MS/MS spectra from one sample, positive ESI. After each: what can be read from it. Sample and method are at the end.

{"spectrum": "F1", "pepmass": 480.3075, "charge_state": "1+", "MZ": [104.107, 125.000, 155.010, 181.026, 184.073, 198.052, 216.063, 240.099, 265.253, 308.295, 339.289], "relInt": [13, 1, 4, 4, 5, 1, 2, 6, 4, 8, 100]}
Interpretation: LPE 18:1, C23H46NO7P, [M+H]+; lysophosphatidylethanolamine by its class-specific fragments. It comes off at 472 s.
Peak formulas, by exact mass: 155.010 C3H8O5P+; 240.099 C8H19NO5P+; 308.295 C20H38NO+ loss of C3H9O6P; 339.289 C21H39O3+ loss of C2H8NO4P

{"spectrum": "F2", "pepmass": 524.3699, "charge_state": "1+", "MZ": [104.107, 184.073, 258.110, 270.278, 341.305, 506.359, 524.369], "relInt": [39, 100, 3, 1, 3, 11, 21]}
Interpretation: LPC 18:0, C26H54NO7P, [M+H]+; lysophosphatidylcholine by its class-specific fragments. It comes off at 579 s.
Peak formulas, by exact mass: 104.107 C5H14NO+; 184.073 C5H15NO4P+; 506.359 C26H53NO6P+ loss of H2O; 524.369 C26H55NO7P+ (precursor)

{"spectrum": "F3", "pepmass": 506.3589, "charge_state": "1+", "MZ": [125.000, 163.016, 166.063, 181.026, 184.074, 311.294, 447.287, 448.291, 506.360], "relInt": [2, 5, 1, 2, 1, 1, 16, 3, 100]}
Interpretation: C26H52NO6P, seen as [M+H]+: LPC O-18:2. Belongs to ether lysophosphatidylcholine. It comes off at 541 s.
Peak formulas, by exact mass: 125.000 C2H6O4P+; 163.016 C5H8O4P+; 181.026 C5H10O5P+; 184.074 C5H15NO4P+; 447.287 C23H44O6P+ loss of C3H9N; 506.360 C26H53NO6P+ (precursor)

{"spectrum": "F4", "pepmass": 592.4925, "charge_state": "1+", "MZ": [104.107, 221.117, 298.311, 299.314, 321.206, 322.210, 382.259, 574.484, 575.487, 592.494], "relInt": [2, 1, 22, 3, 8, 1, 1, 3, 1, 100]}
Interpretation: Level 4: C36H65NO5 | [M+H]+. It comes off at 888 s.
Peak formulas, by exact mass: 104.107 C5H14NO+; 298.311 C19H40NO+; 321.206 C19H29O4+; 382.259 C21H36NO5+; 574.484 C36H64NO4+ loss of H2O; 592.494 C36H66NO5+ (precursor)

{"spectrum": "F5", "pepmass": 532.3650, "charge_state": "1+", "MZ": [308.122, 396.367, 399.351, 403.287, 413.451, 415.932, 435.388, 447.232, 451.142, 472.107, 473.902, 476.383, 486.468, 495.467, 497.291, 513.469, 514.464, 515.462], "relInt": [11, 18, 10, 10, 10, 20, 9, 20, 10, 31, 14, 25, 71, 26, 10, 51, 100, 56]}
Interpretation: Not annotated. It comes off at 626 s.

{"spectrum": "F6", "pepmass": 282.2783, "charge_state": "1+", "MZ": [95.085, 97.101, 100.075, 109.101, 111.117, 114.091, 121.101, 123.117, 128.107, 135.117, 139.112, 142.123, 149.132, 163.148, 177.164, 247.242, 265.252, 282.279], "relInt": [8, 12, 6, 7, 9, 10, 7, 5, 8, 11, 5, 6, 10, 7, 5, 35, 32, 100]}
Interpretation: C18H35NO, seen as [M+H]+: FA 18:1 amide. Class: fatty acid amide. It comes off at 582 s.
Peak formulas, by exact mass: 95.085 C7H11+ loss of C11H25NO; 97.101 C7H13+ loss of C11H23NO; 100.075 C5H10NO+ loss of C13H26; 109.101 C8H13+ loss of C10H23NO; 111.117 C8H15+ loss of C10H21NO; 114.091 C6H12NO+ loss of C12H24; 121.101 C9H13+ loss of C9H23NO; 123.117 C9H15+ loss of C9H21NO; 128.107 C7H14NO+ loss of C11H22; 135.117 C10H15+ loss of C8H21NO; 139.112 C9H15O+ loss of C9H21N; 142.123 C8H16NO+ loss of C10H20; 149.132 C11H17+ loss of C7H19NO; 247.242 C18H31+ loss of H2O + NH3; 265.252 C18H33O+ loss of NH3; 282.279 C18H36NO+ (precursor)

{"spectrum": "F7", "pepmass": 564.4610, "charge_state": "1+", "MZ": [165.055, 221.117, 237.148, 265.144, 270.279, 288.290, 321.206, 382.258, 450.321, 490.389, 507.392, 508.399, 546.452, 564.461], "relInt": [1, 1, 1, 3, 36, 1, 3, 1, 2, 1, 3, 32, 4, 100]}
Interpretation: C34H62NO5+ fits the precursor and fragments; [M+H]+ of C34H61NO5. Structure not assigned. It comes off at 804 s.
Peak formulas, by exact mass: 221.117 C13H17O3+; 265.144 C15H21O4+; 270.279 C17H36NO+; 321.206 C19H29O4+; 450.321 C26H44NO5+ loss of C8H18; 508.399 C30H54NO5+ loss of C4H8; 546.452 C34H60NO4+ loss of H2O; 564.461 C34H62NO5+ (precursor)

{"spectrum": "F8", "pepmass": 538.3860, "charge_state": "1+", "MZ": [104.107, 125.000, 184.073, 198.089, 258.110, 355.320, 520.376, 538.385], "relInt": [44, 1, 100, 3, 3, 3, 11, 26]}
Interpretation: [M+H]+ of LPC 19:0, C27H56NO7P (rule-based lipid annotation). It comes off at 594 s.
Peak formulas, by exact mass: 104.107 C5H14NO+; 184.073 C5H15NO4P+; 520.376 C27H55NO6P+ loss of H2O; 538.385 C27H57NO7P+ (precursor)

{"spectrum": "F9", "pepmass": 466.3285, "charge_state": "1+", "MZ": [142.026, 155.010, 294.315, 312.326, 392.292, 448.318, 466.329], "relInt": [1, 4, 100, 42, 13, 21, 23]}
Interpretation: C23H49NO6P+; most likely C23H48NO6P as [M+H]+. No structure assigned. Likely class: Glycerophospholipids. Estimated probability 0.98. It comes off at 604 s.
Peak formulas, by exact mass: 155.010 C3H8O5P+; 294.315 C20H40N+ loss of C3H9O6P; 312.326 C20H42NO+ loss of C3H7O5P; 392.292 C20H43NO4P+ loss of C3H6O2; 448.318 C23H47NO5P+ loss of H2O; 466.329 C23H49NO6P+ (precursor)

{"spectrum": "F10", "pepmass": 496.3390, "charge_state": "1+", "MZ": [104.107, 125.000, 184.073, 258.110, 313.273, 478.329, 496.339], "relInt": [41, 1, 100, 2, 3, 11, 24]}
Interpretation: [M+H]+ of LPC 16:0, C24H50NO7P (rule-based lipid annotation). It comes off at 498 s.
Peak formulas, by exact mass: 104.107 C5H14NO+; 184.073 C5H15NO4P+; 478.329 C24H49NO6P+ loss of H2O; 496.339 C24H51NO7P+ (precursor)

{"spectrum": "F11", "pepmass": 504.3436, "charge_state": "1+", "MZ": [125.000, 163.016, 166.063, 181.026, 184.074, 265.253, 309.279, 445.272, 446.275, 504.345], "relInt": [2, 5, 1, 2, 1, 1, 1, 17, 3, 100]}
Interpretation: The ion is C26H51NO6P+. Likely class: Glycerophospholipids. Estimated probability 0.98. It comes off at 461 s.
Peak formulas, by exact mass: 125.000 C2H6O4P+; 163.016 C5H8O4P+; 181.026 C5H10O5P+; 184.074 C5H15NO4P+; 265.253 C18H33O+; 445.272 C23H42O6P+ loss of C3H9N; 504.345 C26H51NO6P+ (precursor)

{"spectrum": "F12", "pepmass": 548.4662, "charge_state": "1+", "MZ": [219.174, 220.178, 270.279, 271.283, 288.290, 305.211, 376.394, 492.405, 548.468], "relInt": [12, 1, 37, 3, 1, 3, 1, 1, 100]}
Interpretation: The ion is best explained as C34H62NO4+. It comes off at 875 s.
Peak formulas, by exact mass: 219.174 C15H23O+; 270.279 C17H36NO+; 305.211 C19H29O3+; 548.468 C34H62NO4+ (precursor)

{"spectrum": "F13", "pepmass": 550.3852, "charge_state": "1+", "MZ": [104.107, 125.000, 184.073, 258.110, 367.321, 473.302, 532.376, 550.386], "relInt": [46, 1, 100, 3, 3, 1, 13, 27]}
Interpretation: Fragments are those of a lysophosphatidylcholine. Mass fits LPC 20:1, C28H56NO7P, as [M+H]+. It comes off at 549 s.
Peak formulas, by exact mass: 104.107 C5H14NO+; 184.073 C5H15NO4P+; 532.376 C28H55NO6P+ loss of H2O; 550.386 C28H57NO7P+ (precursor)

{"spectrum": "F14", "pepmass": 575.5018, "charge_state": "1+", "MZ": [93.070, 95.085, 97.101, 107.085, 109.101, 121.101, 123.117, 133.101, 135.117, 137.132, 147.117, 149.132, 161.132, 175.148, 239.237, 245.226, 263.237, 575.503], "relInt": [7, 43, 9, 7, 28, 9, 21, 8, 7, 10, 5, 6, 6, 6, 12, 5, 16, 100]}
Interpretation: The ion is C37H67O4+. Likely class: Glycerolipids. Estimated probability 0.99. It comes off at 905 s.
Peak formulas, by exact mass: 93.070 C7H9+; 95.085 C7H11+; 97.101 C7H13+; 107.085 C8H11+; 109.101 C8H13+; 121.101 C9H13+; 123.117 C9H15+; 133.101 C10H13+; 135.117 C10H15+; 137.132 C10H17+; 147.117 C11H15+; 149.132 C11H17+; 161.132 C12H17+; 175.148 C13H19+; 239.237 C16H31O+; 245.226 C18H29+; 263.237 C18H31O+; 575.503 C37H67O4+ (precursor)

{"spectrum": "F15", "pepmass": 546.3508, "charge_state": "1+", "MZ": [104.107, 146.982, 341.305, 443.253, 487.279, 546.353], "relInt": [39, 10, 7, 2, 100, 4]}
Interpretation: Lipid LPC 18:0 (C26H54NO7P, [M+Na]+), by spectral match. The spectrum gives chain length, not branching or attachment site. Belongs to lysophosphatidylcholine. It comes off at 538 s.
Peak formulas, by exact mass: 104.107 C5H14NO+; 146.982 C2H5NaO4P+; 341.305 C21H41O3+; 443.253 C21H41NaO6P+ loss of C5H13NO; 487.279 C23H45NaO7P+ loss of C3H9N; 546.353 C26H54NNaO7P+ (precursor)

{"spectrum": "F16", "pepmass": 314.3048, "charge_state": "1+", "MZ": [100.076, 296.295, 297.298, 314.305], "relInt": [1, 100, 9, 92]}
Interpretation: C19H40NO2+; most likely C19H39NO2 as [M+H]+. No structure assigned. Estimated probability 0.90. It comes off at 640 s.
Peak formulas, by exact mass: 296.295 C19H38NO+ loss of H2O; 314.305 C19H40NO2+ (precursor)

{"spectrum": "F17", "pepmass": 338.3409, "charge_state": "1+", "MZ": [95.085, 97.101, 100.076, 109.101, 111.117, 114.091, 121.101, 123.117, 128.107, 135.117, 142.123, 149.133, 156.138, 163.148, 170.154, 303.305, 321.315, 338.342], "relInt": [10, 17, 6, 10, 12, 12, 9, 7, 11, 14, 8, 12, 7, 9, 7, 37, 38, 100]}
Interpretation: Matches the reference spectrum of FA 22:1 amide: C22H43NO, ion [M+H]+. (fatty acid amide). It comes off at 821 s.
Peak formulas, by exact mass: 97.101 C7H13+; 109.101 C8H13+; 111.117 C8H15+; 114.091 C6H12NO+; 121.101 C9H13+; 123.117 C9H15+; 128.107 C7H14NO+; 135.117 C10H15+; 142.123 C8H16NO+ loss of C14H28; 149.133 C11H17+ loss of C11H27NO; 156.138 C9H18NO+ loss of C13H26; 163.148 C12H19+ loss of C10H25NO; 170.154 C10H20NO+ loss of C12H24; 303.305 C22H39+ loss of H2O + NH3; 321.315 C22H41O+ loss of NH3; 338.342 C22H44NO+ (precursor)

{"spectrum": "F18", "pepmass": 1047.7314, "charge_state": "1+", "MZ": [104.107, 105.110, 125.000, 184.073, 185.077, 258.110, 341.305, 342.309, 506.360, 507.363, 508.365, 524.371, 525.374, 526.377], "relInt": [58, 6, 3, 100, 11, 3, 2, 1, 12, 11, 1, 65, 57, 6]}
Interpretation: The ion is C52H109N2O14P2+. Likely class: Glycerophospholipids. Estimated probability 0.99. It comes off at 538 s.
Peak formulas, by exact mass: 104.107 C5H14NO+; 184.073 C5H15NO4P+; 506.360 C26H53NO6P+

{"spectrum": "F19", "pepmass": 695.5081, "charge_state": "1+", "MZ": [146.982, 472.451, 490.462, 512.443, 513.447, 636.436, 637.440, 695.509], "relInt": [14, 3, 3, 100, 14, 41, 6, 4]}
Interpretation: C37H73N2NaO6P+; most likely C37H73N2O6P as [M+Na]+. No structure assigned. Likely class: Sphingolipids. Estimated probability 0.96. It comes off at 823 s.
Peak formulas, by exact mass: 146.982 C2H5NaO4P+; 512.443 C32H59NNaO2+ loss of C5H14NO4P; 636.436 C34H64NNaO6P+ loss of C3H9N; 695.509 C37H73N2NaO6P+ (precursor)

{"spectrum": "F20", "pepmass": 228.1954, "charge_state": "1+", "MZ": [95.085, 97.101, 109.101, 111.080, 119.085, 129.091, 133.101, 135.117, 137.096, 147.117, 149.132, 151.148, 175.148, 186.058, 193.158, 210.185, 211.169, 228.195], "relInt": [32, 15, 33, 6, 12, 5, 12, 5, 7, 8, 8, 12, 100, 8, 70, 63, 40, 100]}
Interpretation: The ion is C13H26NO2+. Likely class: Fatty Acyls. Estimated probability 1.00. It comes off at 615 s.
Peak formulas, by exact mass: 95.085 C7H11+ loss of C6H15NO2; 97.101 C7H13+ loss of C6H13NO2; 109.101 C8H13+ loss of C5H13NO2; 111.080 C7H11O+ loss of C6H15NO; 119.085 C9H11+ loss of C4H15NO2; 129.091 C7H13O2+ loss of C6H13N; 133.101 C10H13+ loss of C3H13NO2; 135.117 C10H15+ loss of C3H11NO2; 147.117 C11H15+ loss of C2H11NO2; 149.132 C11H17+ loss of C2H9NO2; 151.148 C11H19+ loss of C2H7NO2; 175.148 C13H19+ loss of 2 H2O + NH3; 193.158 C13H21O+ loss of H2O + NH3; 210.185 C13H24NO+ loss of H2O; 211.169 C13H23O2+ loss of NH3; 228.195 C13H26NO2+ (precursor)

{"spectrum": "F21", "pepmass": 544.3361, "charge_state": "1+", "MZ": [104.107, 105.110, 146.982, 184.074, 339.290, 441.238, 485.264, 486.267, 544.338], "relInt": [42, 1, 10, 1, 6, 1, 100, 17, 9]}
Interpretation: [M+Na]+ of C26H52NO7P. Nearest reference: LPC 18:1; the fit is partial. Class: lysophosphatidylcholine. It comes off at 455 s.
Peak formulas, by exact mass: 104.107 C5H14NO+; 146.982 C2H5NaO4P+; 339.290 C21H39O3+; 441.238 C21H39NaO6P+ loss of C5H13NO; 485.264 C23H43NaO7P+ loss of C3H9N; 544.338 C26H52NNaO7P+ (precursor)

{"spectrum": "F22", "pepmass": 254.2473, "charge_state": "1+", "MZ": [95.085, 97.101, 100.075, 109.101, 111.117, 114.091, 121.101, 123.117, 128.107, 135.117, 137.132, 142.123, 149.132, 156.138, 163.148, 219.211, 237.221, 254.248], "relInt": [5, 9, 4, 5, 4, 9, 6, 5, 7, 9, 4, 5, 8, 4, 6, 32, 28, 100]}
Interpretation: C16H32NO+; most likely C16H31NO as [M+H]+. No structure assigned. Likely class: Fatty Acyls. Estimated probability 0.91. It comes off at 468 s.
Peak formulas, by exact mass: 95.085 C7H11+ loss of C9H21NO; 97.101 C7H13+ loss of C9H19NO; 100.075 C5H10NO+ loss of C11H22; 109.101 C8H13+ loss of C8H19NO; 111.117 C8H15+ loss of C8H17NO; 114.091 C6H12NO+ loss of C10H20; 121.101 C9H13+ loss of C7H19NO; 123.117 C9H15+ loss of C7H17NO; 128.107 C7H14NO+ loss of C9H18; 135.117 C10H15+ loss of C6H17NO; 137.132 C10H17+ loss of C6H15NO; 142.123 C8H16NO+ loss of C8H16; 156.138 C9H18NO+ loss of C7H14; 219.211 C16H27+ loss of H2O + NH3; 237.221 C16H29O+ loss of NH3; 254.248 C16H32NO+ (precursor)

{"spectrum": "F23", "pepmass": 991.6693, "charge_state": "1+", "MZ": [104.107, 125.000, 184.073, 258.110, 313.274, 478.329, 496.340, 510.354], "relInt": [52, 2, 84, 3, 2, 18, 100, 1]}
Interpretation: The ion is C48H101N2O14P2+. Likely class: Glycerophospholipids. Estimated probability 0.99. It comes off at 453 s.
Peak formulas, by exact mass: 104.107 C5H14NO+; 184.073 C5H15NO4P+

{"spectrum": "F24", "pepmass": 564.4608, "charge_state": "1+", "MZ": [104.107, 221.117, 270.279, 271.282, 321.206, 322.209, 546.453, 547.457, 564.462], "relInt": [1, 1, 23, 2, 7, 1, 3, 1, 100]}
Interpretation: Formula only (level 4): C34H61NO5, [M+H]+. It comes off at 720 s.
Peak formulas, by exact mass: 104.107 C5H14NO+; 270.279 C17H36NO+; 321.206 C19H29O4+; 546.453 C34H60NO4+ loss of H2O; 564.462 C34H62NO5+ (precursor)

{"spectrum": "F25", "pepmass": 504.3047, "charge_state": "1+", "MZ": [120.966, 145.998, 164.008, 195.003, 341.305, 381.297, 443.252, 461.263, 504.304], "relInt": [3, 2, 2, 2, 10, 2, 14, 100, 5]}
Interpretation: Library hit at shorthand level: LPE 18:0 | C23H48NO7P | [M+Na]+. (lysophosphatidylethanolamine). It comes off at 558 s.
Peak formulas, by exact mass: 145.998 C2H6NNaO3P+; 164.008 C2H8NNaO4P+; 195.003 C3H9NaO6P+; 341.305 C21H41O3+ loss of C2H7NNaO4P; 381.297 C21H42NaO4+ loss of C2H6NO3P; 443.252 C21H41NaO6P+ loss of C2H7NO; 461.263 C21H43NaO7P+ loss of C2H5N; 504.304 C23H48NNaO7P+ (precursor)

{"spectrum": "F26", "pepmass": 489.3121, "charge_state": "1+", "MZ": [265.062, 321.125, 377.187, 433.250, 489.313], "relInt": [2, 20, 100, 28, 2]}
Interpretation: C29H46O4P+; most likely C29H45O4P as [M+H]+. No structure assigned. Estimated probability 0.92. It comes off at 756 s.
Peak formulas, by exact mass: 321.125 C17H22O4P+ loss of C12H24; 377.187 C21H30O4P+ loss of C8H16; 433.250 C25H38O4P+ loss of C4H8; 489.313 C29H46O4P+ (precursor)
Structure candidates for C29H45O4P [M+H]+, most likely first: bis(2,4-ditert-butylphenyl) methyl phosphate, COP(=O)(Oc1ccc(C(C)(C)C)cc1C(C)(C)C)Oc1ccc(C(C)(C)C)cc1C(C)(C)C: 0.37; something else: 0.63

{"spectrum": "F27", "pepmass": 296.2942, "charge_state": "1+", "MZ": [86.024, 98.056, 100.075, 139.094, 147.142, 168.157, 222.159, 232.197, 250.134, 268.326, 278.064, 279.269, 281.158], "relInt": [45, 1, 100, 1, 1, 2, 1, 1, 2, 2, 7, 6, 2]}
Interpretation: The ion is C19H38NO+. Estimated probability 0.91. It comes off at 695 s.
Peak formulas, by exact mass: 100.075 C5H10NO+ loss of C14H28; 279.269 C19H35O+ loss of NH3

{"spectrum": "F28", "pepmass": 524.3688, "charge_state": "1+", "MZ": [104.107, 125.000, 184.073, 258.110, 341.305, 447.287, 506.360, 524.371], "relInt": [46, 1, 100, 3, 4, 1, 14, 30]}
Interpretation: Lipid: LPC 18:0 (C26H54NO7P, [M+H]+). It comes off at 537 s.
Peak formulas, by exact mass: 104.107 C5H14NO+; 184.073 C5H15NO4P+; 506.360 C26H53NO6P+ loss of H2O; 524.371 C26H55NO7P+ (precursor)

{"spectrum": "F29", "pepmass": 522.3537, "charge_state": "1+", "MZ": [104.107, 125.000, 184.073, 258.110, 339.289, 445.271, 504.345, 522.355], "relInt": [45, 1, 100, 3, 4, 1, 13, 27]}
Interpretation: lysophosphatidylcholine; LPC 18:1; C26H52NO7P; [M+H]+. It comes off at 458 s.
Peak formulas, by exact mass: 104.107 C5H14NO+; 184.073 C5H15NO4P+; 504.345 C26H51NO6P+ loss of H2O; 522.355 C26H53NO7P+ (precursor)

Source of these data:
Organism: Homo sapiens
This injection: method: LC-MS positive mode, Orbitrap Velos, CSH column; material: plasma; extract: modified Folch chloroform/methanol
Dataset: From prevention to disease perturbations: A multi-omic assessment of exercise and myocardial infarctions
